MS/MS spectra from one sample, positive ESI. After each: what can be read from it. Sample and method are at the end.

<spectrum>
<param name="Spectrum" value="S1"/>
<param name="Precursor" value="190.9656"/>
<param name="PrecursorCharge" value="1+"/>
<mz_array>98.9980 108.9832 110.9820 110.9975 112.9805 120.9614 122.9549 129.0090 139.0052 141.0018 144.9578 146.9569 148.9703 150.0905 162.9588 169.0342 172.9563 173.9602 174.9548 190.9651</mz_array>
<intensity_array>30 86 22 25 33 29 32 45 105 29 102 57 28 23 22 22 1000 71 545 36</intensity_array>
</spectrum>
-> Likely formula C7H4Cl2O2 ([M+H]+, ion C7H5Cl2O2+). Likely class: Benzene and substituted derivatives. Retention 254 s.
Candidates for C7H4Cl2O2 [M+H]+, with the chance of each: 2,4-Dichlorobenzoic acid, O=C(O)c1ccc(Cl)cc1Cl: 45% | 2,6-dichlorobenzoic acid, O=C(O)c1c(Cl)cccc1Cl: 5% | 2,5-dichlorobenzoic acid, O=C(O)c1cc(Cl)ccc1Cl: 5% | other: 45%
Annotated peaks: 172.9563 = C7H3Cl2O+ loss of H2O | 190.9651 = C7H5Cl2O2+ precursor

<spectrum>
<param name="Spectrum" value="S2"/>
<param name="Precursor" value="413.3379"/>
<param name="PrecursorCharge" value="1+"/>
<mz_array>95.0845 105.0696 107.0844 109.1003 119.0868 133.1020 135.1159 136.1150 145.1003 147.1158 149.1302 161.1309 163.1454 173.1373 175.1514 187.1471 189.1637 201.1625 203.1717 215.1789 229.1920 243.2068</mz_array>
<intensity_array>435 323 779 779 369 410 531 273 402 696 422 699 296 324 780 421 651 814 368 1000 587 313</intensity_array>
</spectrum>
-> Ion formula C28H45O2+; adduct and structure open. Retention 441 s.
Annotated peaks: 95.0845 = C7H11+ | 105.0696 = C8H9+ | 107.0844 = C8H11+ | 109.1003 = C8H13+ | 133.1020 = C10H13+ | 135.1159 = C10H15+ | 145.1003 = C11H13+ | 147.1158 = C11H15+ | 149.1302 = C11H17+ | 161.1309 = C12H17+ | 187.1471 = C14H19+ | 189.1637 = C14H21+ | 201.1625 = C15H21+ | 215.1789 = C16H23+ | 229.1920 = C17H25+

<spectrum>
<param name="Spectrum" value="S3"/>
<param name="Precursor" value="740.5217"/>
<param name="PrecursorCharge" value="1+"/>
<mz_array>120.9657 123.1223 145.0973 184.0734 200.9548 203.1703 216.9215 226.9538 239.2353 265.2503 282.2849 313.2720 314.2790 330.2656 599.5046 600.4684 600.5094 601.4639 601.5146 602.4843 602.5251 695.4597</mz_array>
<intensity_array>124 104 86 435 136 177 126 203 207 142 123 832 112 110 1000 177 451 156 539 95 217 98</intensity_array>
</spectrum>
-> Ion formula C41H75NO8P+; adduct and structure open. Retention 479 s.
Annotated peaks: 239.2353 = C16H31O+ | 265.2503 = C18H33O+ | 313.2720 = C19H37O3+ | 599.5046 = C39H67O4+ | 600.4684 = C34H67NO5P+ | 601.5146 = C39H69O4+ | 602.4843 = C34H69NO5P+ | 695.4597 = C39H68O8P+ loss of C2H7N

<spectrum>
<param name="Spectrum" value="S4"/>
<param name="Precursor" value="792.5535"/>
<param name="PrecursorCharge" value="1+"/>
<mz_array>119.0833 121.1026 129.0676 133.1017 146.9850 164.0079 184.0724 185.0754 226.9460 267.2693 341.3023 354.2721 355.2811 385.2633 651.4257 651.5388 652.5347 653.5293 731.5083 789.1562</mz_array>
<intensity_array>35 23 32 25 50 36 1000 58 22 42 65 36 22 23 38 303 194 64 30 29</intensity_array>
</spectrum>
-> Ion formula C45H79NO8P+; adduct and structure open. Likely class: Glycerophospholipids. Retention 505 s.
Annotated peaks: 146.9850 = C4H4O4P+ | 184.0724 = C5H15NO4P+ | 267.2693 = C18H35O+ | 341.3023 = C21H41O3+ | 652.5347 = C39H75NO4P+

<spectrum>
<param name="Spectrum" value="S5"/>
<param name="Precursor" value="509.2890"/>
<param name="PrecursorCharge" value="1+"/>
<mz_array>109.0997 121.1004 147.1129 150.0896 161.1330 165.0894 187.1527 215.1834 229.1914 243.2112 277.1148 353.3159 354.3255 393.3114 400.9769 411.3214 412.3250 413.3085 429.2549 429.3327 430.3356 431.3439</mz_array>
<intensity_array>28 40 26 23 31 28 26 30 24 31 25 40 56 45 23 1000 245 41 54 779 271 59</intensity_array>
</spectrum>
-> Likely formula C26H46O6S ([M+Na]+, ion C26H46NaO6S+). Retention 341 s.
Annotated peaks: 393.3114 = C23H46NaOS+ | 411.3214 = C26H44NaO2+ loss of H2O4S | 429.3327 = C26H46NaO3+ loss of SO3

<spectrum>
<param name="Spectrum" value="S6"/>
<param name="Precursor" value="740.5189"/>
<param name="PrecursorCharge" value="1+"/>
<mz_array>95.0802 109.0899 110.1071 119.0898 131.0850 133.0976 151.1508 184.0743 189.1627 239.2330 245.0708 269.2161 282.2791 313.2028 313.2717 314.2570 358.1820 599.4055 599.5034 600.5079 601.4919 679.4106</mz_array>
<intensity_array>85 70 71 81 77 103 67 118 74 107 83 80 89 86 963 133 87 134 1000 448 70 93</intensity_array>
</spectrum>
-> Ion formula C41H75NO8P+; adduct and structure open. Likely class: Glycerophospholipids. Retention 447 s.
Annotated peaks: 131.0850 = C10H11+ | 189.1627 = C14H21+ | 282.2791 = C18H36NO+ | 313.2717 = C19H37O3+ | 599.4055 = C33H60O7P+ | 599.5034 = C39H67O4+ | 601.4919 = C35H70O5P+

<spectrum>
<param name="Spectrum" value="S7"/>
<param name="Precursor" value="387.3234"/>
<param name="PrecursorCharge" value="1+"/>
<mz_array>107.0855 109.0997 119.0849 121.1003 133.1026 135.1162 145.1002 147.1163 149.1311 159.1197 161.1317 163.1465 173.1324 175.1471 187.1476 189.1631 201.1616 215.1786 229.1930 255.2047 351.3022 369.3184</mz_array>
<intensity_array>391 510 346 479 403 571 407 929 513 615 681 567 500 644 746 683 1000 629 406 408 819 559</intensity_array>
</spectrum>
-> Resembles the [M+H-H2O]+ spectrum of a known compound (CC(CCC(O)C(C)C(=O)O)C1CCC2C3C(O)CC4CC(O)CCC4(C)C3CCC12C, m/z 433.3312); the precursor differs by -CH2O2. Ion formula C26H43O2+. Treat the relationship as a lead only. Retention 397 s.
Annotated peaks: 107.0855 = C8H11+ | 109.0997 = C8H13+ | 119.0849 = C9H11+ | 121.1003 = C9H13+ | 135.1162 = C10H15+ | 145.1002 = C11H13+ | 147.1163 = C11H15+ | 149.1311 = C11H17+ | 161.1317 = C12H17+ | 163.1465 = C12H19+ | 173.1324 = C13H17+ | 175.1471 = C13H19+ | 187.1476 = C14H19+ | 189.1631 = C14H21+ | 201.1616 = C15H21+ | 215.1786 = C16H23+ | 229.1930 = C17H25+ | 351.3022 = C26H39+ loss of 2 H2O

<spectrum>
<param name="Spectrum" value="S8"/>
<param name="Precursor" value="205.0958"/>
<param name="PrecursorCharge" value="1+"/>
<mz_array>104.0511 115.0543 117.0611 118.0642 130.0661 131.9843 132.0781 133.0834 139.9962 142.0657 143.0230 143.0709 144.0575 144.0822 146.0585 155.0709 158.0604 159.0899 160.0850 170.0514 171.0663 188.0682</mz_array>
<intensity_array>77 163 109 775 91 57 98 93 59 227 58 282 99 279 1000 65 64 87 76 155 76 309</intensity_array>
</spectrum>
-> Likely formula C11H12N2O2 ([M+H]+, ion C11H13N2O2+). Retention 66 s.
Annotated peaks: 115.0543 = C9H7+ loss of C2H6N2O2 | 118.0642 = C8H8N+ loss of C3H5NO2 | 130.0661 = C9H8N+ loss of C2H5NO2 | 142.0657 = C10H8N+ loss of CH5NO2 | 146.0585 = C9H8NO+ loss of C2H5NO | 158.0604 = C10H8NO+ loss of CH5NO | 159.0899 = C10H11N2+ loss of CH2O2 | 188.0682 = C11H10NO2+ loss of NH3

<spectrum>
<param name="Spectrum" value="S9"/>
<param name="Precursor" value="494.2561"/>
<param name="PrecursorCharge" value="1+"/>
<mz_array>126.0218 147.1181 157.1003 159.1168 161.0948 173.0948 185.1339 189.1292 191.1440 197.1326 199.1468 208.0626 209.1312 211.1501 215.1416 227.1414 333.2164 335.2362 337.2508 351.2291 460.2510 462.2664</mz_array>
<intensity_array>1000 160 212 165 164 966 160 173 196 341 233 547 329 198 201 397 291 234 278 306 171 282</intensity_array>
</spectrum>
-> Best ion formula, uncertain: C26H40NO6S+. Likely class: Steroids and steroid derivatives. Retention 252 s.
Annotated peaks: 126.0218 = C2H8NO3S+ | 147.1181 = C8H19S+ | 157.1003 = C12H13+ | 159.1168 = C12H15+ | 161.0948 = C11H13O+ | 173.0948 = C12H13O+ | 185.1339 = C11H21S+ | 189.1292 = C10H21OS+ | 197.1326 = C15H17+ | 199.1468 = C15H19+ | 208.0626 = C7H14NO4S+ | 209.1312 = C16H17+ | 211.1501 = C13H23S+ | 215.1416 = C15H19O+ | 227.1414 = C16H19O+ | 337.2508 = C24H33O+ | 351.2291 = C24H31O2+

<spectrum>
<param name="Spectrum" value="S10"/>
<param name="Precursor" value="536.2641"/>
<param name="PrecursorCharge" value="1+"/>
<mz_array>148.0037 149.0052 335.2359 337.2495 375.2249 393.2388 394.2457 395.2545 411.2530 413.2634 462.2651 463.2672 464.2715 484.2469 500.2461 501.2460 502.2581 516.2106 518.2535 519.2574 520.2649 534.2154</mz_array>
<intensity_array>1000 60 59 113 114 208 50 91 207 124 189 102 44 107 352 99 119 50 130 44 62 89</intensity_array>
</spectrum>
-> Level 3: related to the [M+Na]+ ion of Taurocholic acid, CC(CCC(O)=NCCS(=O)(=O)O)C1CCC2C3C(O)CC4CC(O)CCC4(C)C3CC(O)C12C, with -H2 (-2.0157 Da). Formula C26H43NO7S, [M+Na]+. Probably two fewer hydrogens (one more ring or double bond); the site is not known. The link is tentative. Retention 251 s.
Annotated peaks: 413.2634 = C24H38NaO4+ | 518.2535 = C26H41NNaO6S+ loss of H2O

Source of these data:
Source given for the study: animalia
Acquired on: maXis
Preparation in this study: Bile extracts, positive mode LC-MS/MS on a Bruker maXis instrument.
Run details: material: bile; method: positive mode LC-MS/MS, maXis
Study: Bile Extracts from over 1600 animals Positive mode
Tags: Bile Acids, Animals, Bile Salts
Repository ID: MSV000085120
